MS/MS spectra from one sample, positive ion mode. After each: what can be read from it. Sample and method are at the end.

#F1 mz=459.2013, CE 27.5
(73.029 : 5) C3H5O2+
(91.055 : 5) C7H7+
(122.037 : 10)
(131.049 : 5) C9H7O+
(137.060 : 100) C8H9O2+
(151.075 : 20) C9H11O2+
(161.060 : 7) C10H9O2+
(163.076 : 6) C10H11O2+
(175.076 : 22) C11H11O2+
(177.055 : 5) C10H9O3+
(177.091 : 6) C11H13O2+
(187.075 : 6) C12H11O2+
(189.091 : 7) C12H13O2+
(191.071 : 5) C11H11O3+
(195.102 : 16) C11H15O3+
(219.102 : 6) C13H15O3+
(261.112 : 6) C15H17O4+
(309.111 : 5)
(337.143 : 5) C21H21O4+
(355.155 : 8) C21H23O5+
(367.154 : 7) C22H23O5+ loss of C3H8O3
(423.180 : 5) C25H27O6+ loss of 2 H2O
Interpretation: Best ion formula, uncertain: C25H31O8+.

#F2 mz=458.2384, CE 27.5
(67.055 : 9) C5H7+
(79.055 : 6) C6H7+
(81.034 : 4) C5H5O+
(81.071 : 7) C6H9+
(91.055 : 21) C7H7+
(93.070 : 6) C7H9+
(95.086 : 51) C7H11+
(105.070 : 25) C8H9+
(107.050 : 5) C7H7O+
(113.060 : 7) C6H9O2+
(117.070 : 16) C9H9+
(121.065 : 13) C8H9O+
(123.081 : 5) C8H11O+
(131.086 : 13) C10H11+
(143.086 : 33) C11H11+
(145.101 : 100) C11H13+
(173.132 : 9) C13H17+
(183.117 : 7) C14H15+
(201.127 : 33) C14H17O+
(233.154 : 20) C15H21O2+
(261.148 : 21) C16H21O3+
(279.159 : 7) C16H23O4+
Interpretation: Best ion formula, uncertain: C22H36NO9+.

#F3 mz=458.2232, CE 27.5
(57.034 : 10) C3H5O+
(69.034 : 5) C4H5O+
(71.050 : 65) C4H7O+
(75.045 : 5) C3H7O2+
(81.034 : 5) C5H5O+
(83.050 : 12) C5H7O+
(85.029 : 100) C4H5O2+
(87.081 : 5) C5H11O+
(97.029 : 8) C5H5O2+
(111.045 : 8) C6H7O2+
(115.076 : 4)
(127.039 : 7) C6H7O3+
(129.055 : 41) C6H9O3+
(133.086 : 5) C6H13O3+
(145.050 : 12) C6H9O4+
(147.065 : 22) C6H11O4+
(163.061 : 4) C6H11O5+
(219.029 : 8) C11H7O5+
(233.045 : 4)
(261.040 : 11)
(360.139 : 4)
(440.104 : 9)
Interpretation: Ion C18H36NO12+, likely [M+NH4]+ of C18H32O12; structure open.

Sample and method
Study organism: Schisandra chinensis
MS platform: Q Exactive
Project: Reference metabolome of Schisandra chinensis, several tissues, redundant spectra removed
